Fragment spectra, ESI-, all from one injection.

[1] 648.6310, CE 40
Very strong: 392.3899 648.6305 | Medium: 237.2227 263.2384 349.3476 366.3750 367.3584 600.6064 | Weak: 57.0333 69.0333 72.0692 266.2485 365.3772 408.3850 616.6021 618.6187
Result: [M-H]- of C42H83NO3. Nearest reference: Cer 42:1;O2; the fit is partial. Belongs to ceramide. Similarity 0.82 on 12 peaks. tR 8.6 min.
Assigned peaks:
  237.2227: C16H29O-
  263.2384: C18H31O-
  266.2485: C17H32NO-
  349.3476: C24H45O-
  367.3584: C24H47O2-
  392.3899: C26H50NO-
  408.3850: C26H50NO2-
  600.6064: C41H78NO-
  616.6021: C41H78NO2-
  618.6187: C41H80NO2-
  648.6305: C42H82NO3- (precursor)

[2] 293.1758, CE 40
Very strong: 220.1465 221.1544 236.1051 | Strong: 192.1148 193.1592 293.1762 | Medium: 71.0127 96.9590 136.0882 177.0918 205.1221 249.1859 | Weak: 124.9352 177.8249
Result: The ion is best explained as C17H25O4-. tR 9.1 min.
Assigned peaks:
  136.0882: C9H12O-•
  177.0918: C11H13O2-
  192.1148: C12H16O2-•
  193.1592: C13H21O-
  220.1465: C14H20O2-•
  221.1544: C14H21O2-
  236.1051: C13H16O4-•
  249.1859: C16H25O2-
  293.1762: C17H25O4- (precursor)

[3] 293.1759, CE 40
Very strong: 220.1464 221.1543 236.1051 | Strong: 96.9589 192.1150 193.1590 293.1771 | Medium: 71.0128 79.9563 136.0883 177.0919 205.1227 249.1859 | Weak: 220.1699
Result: The ion is best explained as C17H25O4-. tR 9.8 min.
Assigned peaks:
  71.0128: C3H3O2-
  136.0883: C9H12O-•
  177.0919: C11H13O2-
  192.1150: C12H16O2-•
  193.1590: C13H21O-
  205.1227: C13H17O2-
  220.1464: C14H20O2-•
  221.1543: C14H21O2-
  236.1051: C13H16O4-•
  249.1859: C16H25O2-
  293.1771: C17H25O4- (precursor)

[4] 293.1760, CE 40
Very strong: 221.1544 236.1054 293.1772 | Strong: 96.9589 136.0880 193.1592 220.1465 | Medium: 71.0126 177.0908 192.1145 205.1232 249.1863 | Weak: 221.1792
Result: Level 4: C17H25O4-. tR 9.6 min.
Assigned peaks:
  192.1145: C12H16O2-•
  193.1592: C13H21O-
  205.1232: C13H17O2-
  220.1465: C14H20O2-•
  221.1544: C14H21O2-
  236.1054: C13H16O4-•
  249.1863: C16H25O2-
  293.1772: C17H25O4- (precursor)

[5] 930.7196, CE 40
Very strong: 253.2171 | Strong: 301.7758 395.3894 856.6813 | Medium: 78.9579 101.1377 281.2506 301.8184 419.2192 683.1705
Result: Lipid: PC 16:1_26:0 (C50H98NO8P, [M+CH3COO]-). tR 8.6 min.
Assigned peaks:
  253.2171: C16H29O2-
  395.3894: C26H51O2-
  419.2192: C20H36O7P-
  856.6813: C49H95NO8P-

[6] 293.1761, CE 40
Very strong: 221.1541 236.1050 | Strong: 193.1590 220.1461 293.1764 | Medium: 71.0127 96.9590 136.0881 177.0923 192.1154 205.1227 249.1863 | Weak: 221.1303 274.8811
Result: The ion is best explained as C17H25O4-. tR 9.7 min.
Assigned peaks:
  177.0923: C11H13O2-
  192.1154: C12H16O2-•
  193.1590: C13H21O-
  205.1227: C13H17O2-
  220.1461: C14H20O2-•
  221.1541: C14H21O2-
  236.1050: C13H16O4-•
  249.1863: C16H25O2-
  293.1764: C17H25O4- (precursor)

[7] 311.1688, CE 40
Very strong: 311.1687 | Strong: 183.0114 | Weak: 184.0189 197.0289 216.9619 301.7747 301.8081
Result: Likely formula C17H28O3S ([M-H]-, ion C17H27O3S-). Class: Benzene and substituted derivatives. Estimated probability 0.97. tR 9.0 min.
Candidates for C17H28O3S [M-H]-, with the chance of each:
  4-undecan-3-ylbenzenesulfonic acid, CCCCCCCCC(CC)c1ccc(S(=O)(=O)O)cc1 (0.13)
  4-undecan-6-ylbenzenesulfonic acid, CCCCCC(CCCCC)c1ccc(S(=O)(=O)O)cc1 (0.11)
  C11-LAS, CCCCCCC(CCCC)c1ccc(S(=O)(=O)O)cc1 (0.07)
  4-undecan-2-ylbenzenesulfonic acid, CCCCCCCCCC(C)c1ccc(S(=O)(=O)O)cc1 (0.07)
  none of these (0.62)
Assigned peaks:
  183.0114: C8H7O3S-
  311.1687: C17H27O3S- (precursor)

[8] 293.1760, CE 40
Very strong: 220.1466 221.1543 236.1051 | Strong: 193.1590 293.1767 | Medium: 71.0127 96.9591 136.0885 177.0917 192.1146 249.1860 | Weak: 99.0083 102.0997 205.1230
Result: The ion is best explained as C17H25O4-. tR 8.6 min.
Assigned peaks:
  136.0885: C9H12O-•
  177.0917: C11H13O2-
  192.1146: C12H16O2-•
  193.1590: C13H21O-
  205.1230: C13H17O2-
  220.1466: C14H20O2-•
  221.1543: C14H21O2-
  236.1051: C13H16O4-•
  249.1860: C16H25O2-
  293.1767: C17H25O4- (precursor)

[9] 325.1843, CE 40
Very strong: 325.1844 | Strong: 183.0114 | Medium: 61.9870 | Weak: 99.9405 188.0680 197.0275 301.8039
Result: Ion formula C18H29O3S-; adduct and structure open. Class: Benzene and substituted derivatives. Estimated probability 0.94. tR 9.7 min.
Assigned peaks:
  183.0114: C8H7O3S-
  197.0275: C9H9O3S-
  325.1844: C18H29O3S- (precursor)

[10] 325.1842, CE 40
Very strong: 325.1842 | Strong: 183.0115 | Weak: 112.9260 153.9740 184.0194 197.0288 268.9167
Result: Likely formula C18H30O3S ([M-H]-, ion C18H29O3S-). Class: Benzene and substituted derivatives. Estimated probability 0.98. tR 9.8 min.
Candidates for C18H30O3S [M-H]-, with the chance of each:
  4-dodecan-2-ylbenzenesulfonic acid, CCCCCCCCCCC(C)c1ccc(S(=O)(=O)O)cc1 (0.24)
  4-dodecan-3-ylbenzenesulfonic acid, CCCCCCCCCC(CC)c1ccc(S(=O)(=O)O)cc1 (0.23)
  Dodecylbenzenesulfonic acid, CCCCCCCCCCCCc1ccc(S(=O)(=O)O)cc1 (0.05)
  none of these (0.48)
Assigned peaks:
  183.0115: C8H7O3S-
  325.1842: C18H29O3S- (precursor)

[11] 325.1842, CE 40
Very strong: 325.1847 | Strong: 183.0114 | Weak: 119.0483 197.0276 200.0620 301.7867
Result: Likely formula C18H30O3S ([M-H]-, ion C18H29O3S-). Class: Benzene and substituted derivatives. Estimated probability 0.97. tR 9.2 min.
Candidates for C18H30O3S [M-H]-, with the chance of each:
  4-dodecan-3-ylbenzenesulfonic acid, CCCCCCCCCC(CC)c1ccc(S(=O)(=O)O)cc1 (0.17)
  4-dodecan-6-ylbenzenesulfonic acid, CCCCCCC(CCCCC)c1ccc(S(=O)(=O)O)cc1 (0.12)
  4-dodecan-2-ylbenzenesulfonic acid, CCCCCCCCCCC(C)c1ccc(S(=O)(=O)O)cc1 (0.06)
  Dodecylbenzenesulfonic acid, CCCCCCCCCCCCc1ccc(S(=O)(=O)O)cc1 (0.05)
  none of these (0.60)
Assigned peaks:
  183.0114: C8H7O3S-
  197.0276: C9H9O3S-
  325.1847: C18H29O3S- (precursor)

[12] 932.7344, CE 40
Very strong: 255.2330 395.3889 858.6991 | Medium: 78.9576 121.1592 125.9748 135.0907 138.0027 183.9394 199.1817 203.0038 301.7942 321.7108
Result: Lipid: PC 16:0_26:0 (C50H100NO8P, [M+CH3COO]-). Branching and the place of the chain on the backbone are not determined. tR 9.0 min.
Assigned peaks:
  255.2330: C16H31O2-
  395.3889: C26H51O2-

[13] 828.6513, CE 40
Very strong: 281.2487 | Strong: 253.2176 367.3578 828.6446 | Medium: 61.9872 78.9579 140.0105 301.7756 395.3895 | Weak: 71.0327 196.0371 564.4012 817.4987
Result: Fragments are those of a phosphatidylethanolamine. Mass fits PE 42:1, C47H92NO8P, as [M-H]-. Sum composition; the individual chains are not resolved. tR 8.7 min.
Assigned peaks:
  253.2176: C16H29O2-
  281.2487: C18H33O2-
  367.3578: C24H47O2-
  395.3895: C26H51O2-
  828.6446: C47H91NO8P- (precursor)

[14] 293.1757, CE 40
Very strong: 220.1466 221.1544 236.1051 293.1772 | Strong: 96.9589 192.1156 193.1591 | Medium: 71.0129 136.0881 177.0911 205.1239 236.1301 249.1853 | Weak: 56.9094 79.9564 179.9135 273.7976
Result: The ion is best explained as C17H25O4-. tR 9.2 min.
Assigned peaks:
  71.0129: C3H3O2-
  177.0911: C11H13O2-
  192.1156: C12H16O2-•
  193.1591: C13H21O-
  205.1239: C13H17O2-
  220.1466: C14H20O2-•
  221.1544: C14H21O2-
  236.1051: C13H16O4-•
  249.1853: C16H25O2-
  293.1772: C17H25O4- (precursor)

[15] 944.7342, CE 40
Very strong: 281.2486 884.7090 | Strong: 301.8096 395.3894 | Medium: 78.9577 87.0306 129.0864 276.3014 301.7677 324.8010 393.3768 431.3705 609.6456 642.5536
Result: phosphatidylcholine; PC 18:1_26:0; C52H102NO8P; [M+HCOO]-. Chain lengths come from the fragments; sn-positions and double-bond positions are open. tR 9.0 min.
Assigned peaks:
  281.2486: C18H33O2-
  395.3894: C26H51O2-
  884.7090: C51H99NO8P-

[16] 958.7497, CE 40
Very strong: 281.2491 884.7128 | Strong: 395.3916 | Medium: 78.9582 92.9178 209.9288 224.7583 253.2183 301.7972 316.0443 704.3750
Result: Likely formula C52H102NO8P ([M+CH3COO]-, ion C54H105NO10P-). Class: Glycerophospholipids. Estimated probability 0.96. tR 9.1 min.
Assigned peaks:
  78.9582: O3P-
  281.2491: C18H33O2-
  884.7128: C51H99NO8P-

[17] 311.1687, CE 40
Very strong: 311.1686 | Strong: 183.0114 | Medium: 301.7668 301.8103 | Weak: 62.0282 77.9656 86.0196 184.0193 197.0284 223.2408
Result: Likely formula C17H28O3S ([M-H]-, ion C17H27O3S-). Class: Benzene and substituted derivatives. Estimated probability 0.94. tR 8.9 min.
Candidates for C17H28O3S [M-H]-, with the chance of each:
  4-undecan-3-ylbenzenesulfonic acid, CCCCCCCCC(CC)c1ccc(S(=O)(=O)O)cc1 (0.13)
  4-undecan-6-ylbenzenesulfonic acid, CCCCCC(CCCCC)c1ccc(S(=O)(=O)O)cc1 (0.11)
  C11-LAS, CCCCCCC(CCCC)c1ccc(S(=O)(=O)O)cc1 (0.07)
  4-undecan-2-ylbenzenesulfonic acid, CCCCCCCCCC(C)c1ccc(S(=O)(=O)O)cc1 (0.07)
  none of these (0.62)
Assigned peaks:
  183.0114: C8H7O3S-
  197.0284: C9H9O3S-
  311.1686: C17H27O3S- (precursor)

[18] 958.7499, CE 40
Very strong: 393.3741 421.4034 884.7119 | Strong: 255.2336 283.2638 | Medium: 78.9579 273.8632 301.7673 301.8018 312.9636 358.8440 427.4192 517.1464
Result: Level 3: PC 18:0_26:1 | C52H102NO8P | [M+CH3COO]-. Double-bond positions are not determined. tR 8.9 min.
Assigned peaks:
  255.2336: C16H31O2-
  283.2638: C18H35O2-
  393.3741: C26H49O2-
  427.4192: C30H53N-•
  884.7119: C51H99NO8P-

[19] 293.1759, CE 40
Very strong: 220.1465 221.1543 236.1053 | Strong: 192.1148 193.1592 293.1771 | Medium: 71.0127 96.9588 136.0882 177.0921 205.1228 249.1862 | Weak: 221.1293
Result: Formula only (level 4): ion C17H25O4-; adduct uncertain. tR 9.5 min.
Assigned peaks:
  177.0921: C11H13O2-
  192.1148: C12H16O2-•
  193.1592: C13H21O-
  205.1228: C13H17O2-
  220.1465: C14H20O2-•
  221.1543: C14H21O2-
  236.1053: C13H16O4-•
  249.1862: C16H25O2-
  293.1771: C17H25O4- (precursor)

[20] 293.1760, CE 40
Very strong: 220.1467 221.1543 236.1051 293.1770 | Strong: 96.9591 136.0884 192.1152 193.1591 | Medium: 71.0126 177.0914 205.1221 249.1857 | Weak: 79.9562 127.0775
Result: Formula only (level 4): ion C17H25O4-; adduct uncertain. tR 8.8 min.
Assigned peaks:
  136.0884: C9H12O-•
  177.0914: C11H13O2-
  192.1152: C12H16O2-•
  193.1591: C13H21O-
  220.1467: C14H20O2-•
  221.1543: C14H21O2-
  236.1051: C13H16O4-•
  249.1857: C16H25O2-
  293.1770: C17H25O4- (precursor)

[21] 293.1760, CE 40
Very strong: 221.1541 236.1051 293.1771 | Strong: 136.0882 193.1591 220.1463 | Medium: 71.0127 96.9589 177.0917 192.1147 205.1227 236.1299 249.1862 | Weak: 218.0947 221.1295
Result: Formula only (level 4): ion C17H25O4-; adduct uncertain. tR 9.4 min.
Assigned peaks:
  177.0917: C11H13O2-
  192.1147: C12H16O2-•
  193.1591: C13H21O-
  205.1227: C13H17O2-
  220.1463: C14H20O2-•
  221.1541: C14H21O2-
  236.1051: C13H16O4-•
  249.1862: C16H25O2-
  293.1771: C17H25O4- (precursor)

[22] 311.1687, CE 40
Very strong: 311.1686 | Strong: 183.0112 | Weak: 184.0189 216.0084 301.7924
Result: Likely formula C17H28O3S ([M-H]-, ion C17H27O3S-). Class: Benzene and substituted derivatives. Estimated probability 0.98. tR 9.8 min.
Candidates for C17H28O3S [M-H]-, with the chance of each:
  4-undecan-3-ylbenzenesulfonic acid, CCCCCCCCC(CC)c1ccc(S(=O)(=O)O)cc1 (0.13)
  4-undecan-6-ylbenzenesulfonic acid, CCCCCC(CCCCC)c1ccc(S(=O)(=O)O)cc1 (0.11)
  C11-LAS, CCCCCCC(CCCC)c1ccc(S(=O)(=O)O)cc1 (0.07)
  4-undecan-2-ylbenzenesulfonic acid, CCCCCCCCCC(C)c1ccc(S(=O)(=O)O)cc1 (0.07)
  none of these (0.62)
Assigned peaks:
  183.0112: C8H7O3S-
  311.1686: C17H27O3S- (precursor)

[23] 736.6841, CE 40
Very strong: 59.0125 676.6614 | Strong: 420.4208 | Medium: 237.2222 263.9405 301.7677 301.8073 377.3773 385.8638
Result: Ion formula C46H90NO5-; adduct and structure open. Class: Sphingolipids. Estimated probability 1.00. tR 9.2 min.
Assigned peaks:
  237.2222: C16H29O-
  420.4208: C28H54NO-
  676.6614: C44H86NO3-

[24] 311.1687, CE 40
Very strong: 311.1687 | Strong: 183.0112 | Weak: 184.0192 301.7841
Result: Likely formula C17H28O3S ([M-H]-, ion C17H27O3S-). Class: Benzene and substituted derivatives. Estimated probability 0.98. tR 9.5 min.
Candidates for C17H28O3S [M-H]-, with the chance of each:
  4-undecan-3-ylbenzenesulfonic acid, CCCCCCCCC(CC)c1ccc(S(=O)(=O)O)cc1 (0.13)
  4-undecan-6-ylbenzenesulfonic acid, CCCCCC(CCCCC)c1ccc(S(=O)(=O)O)cc1 (0.11)
  C11-LAS, CCCCCCC(CCCC)c1ccc(S(=O)(=O)O)cc1 (0.07)
  4-undecan-2-ylbenzenesulfonic acid, CCCCCCCCCC(C)c1ccc(S(=O)(=O)O)cc1 (0.07)
  none of these (0.62)
Assigned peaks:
  183.0112: C8H7O3S-
  311.1687: C17H27O3S- (precursor)

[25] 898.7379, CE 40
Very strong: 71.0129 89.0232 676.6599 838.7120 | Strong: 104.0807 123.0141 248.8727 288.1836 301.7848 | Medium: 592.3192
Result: Likely formula C50H97NO8 ([M+CH3COO]-, ion C52H100NO10-). Class: Sphingolipids. Estimated probability 0.91. tR 8.7 min.
Assigned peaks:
  71.0129: C3H3O2-
  676.6599: C44H86NO3-
  838.7120: C50H96NO8-

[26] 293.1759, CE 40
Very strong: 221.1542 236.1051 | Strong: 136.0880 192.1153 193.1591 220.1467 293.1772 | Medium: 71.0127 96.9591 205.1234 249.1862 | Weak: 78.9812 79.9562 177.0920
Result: Precursor ion composition C17H25O4-; no structure assigned. tR 8.8 min.
Assigned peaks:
  177.0920: C11H13O2-
  192.1153: C12H16O2-•
  193.1591: C13H21O-
  205.1234: C13H17O2-
  220.1467: C14H20O2-•
  221.1542: C14H21O2-
  236.1051: C13H16O4-•
  249.1862: C16H25O2-
  293.1772: C17H25O4- (precursor)

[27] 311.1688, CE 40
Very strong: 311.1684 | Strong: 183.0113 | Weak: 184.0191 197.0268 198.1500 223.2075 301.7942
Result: Likely formula C17H28O3S ([M-H]-, ion C17H27O3S-). Class: Benzene and substituted derivatives. Estimated probability 0.98. tR 9.4 min.
Candidates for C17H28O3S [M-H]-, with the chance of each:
  4-undecan-3-ylbenzenesulfonic acid, CCCCCCCCC(CC)c1ccc(S(=O)(=O)O)cc1 (0.13)
  4-undecan-6-ylbenzenesulfonic acid, CCCCCC(CCCCC)c1ccc(S(=O)(=O)O)cc1 (0.11)
  C11-LAS, CCCCCCC(CCCC)c1ccc(S(=O)(=O)O)cc1 (0.07)
  4-undecan-2-ylbenzenesulfonic acid, CCCCCCCCCC(C)c1ccc(S(=O)(=O)O)cc1 (0.07)
  none of these (0.62)
Assigned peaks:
  183.0113: C8H7O3S-
  197.0268: C9H9O3S-
  223.2075: C15H27O-
  311.1684: C17H27O3S- (precursor)

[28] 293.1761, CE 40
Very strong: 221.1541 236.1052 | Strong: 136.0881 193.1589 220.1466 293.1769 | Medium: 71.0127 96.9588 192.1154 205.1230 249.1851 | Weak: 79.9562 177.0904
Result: Precursor ion composition C17H25O4-; no structure assigned. tR 9.4 min.
Assigned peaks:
  192.1154: C12H16O2-•
  193.1589: C13H21O-
  205.1230: C13H17O2-
  220.1466: C14H20O2-•
  221.1541: C14H21O2-
  236.1052: C13H16O4-•
  249.1851: C16H25O2-
  293.1769: C17H25O4- (precursor)

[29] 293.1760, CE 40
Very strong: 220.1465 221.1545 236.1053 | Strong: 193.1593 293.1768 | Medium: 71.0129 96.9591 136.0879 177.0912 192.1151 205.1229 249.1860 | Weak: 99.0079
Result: The ion is best explained as C17H25O4-. tR 9.0 min.
Assigned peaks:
  71.0129: C3H3O2-
  177.0912: C11H13O2-
  192.1151: C12H16O2-•
  193.1593: C13H21O-
  205.1229: C13H17O2-
  220.1465: C14H20O2-•
  221.1545: C14H21O2-
  236.1053: C13H16O4-•
  249.1860: C16H25O2-
  293.1768: C17H25O4- (precursor)

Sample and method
Source: Homo sapiens
Instrument: Thermo Q Exactive HF hybrid Orbitrap
Study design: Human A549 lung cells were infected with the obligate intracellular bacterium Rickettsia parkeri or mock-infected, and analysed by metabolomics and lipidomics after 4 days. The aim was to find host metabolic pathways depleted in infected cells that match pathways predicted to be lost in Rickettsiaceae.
Strain: A549
Time: 4 days
Material: A549 cells
Treatment: mock infection (DMEM only)
Study: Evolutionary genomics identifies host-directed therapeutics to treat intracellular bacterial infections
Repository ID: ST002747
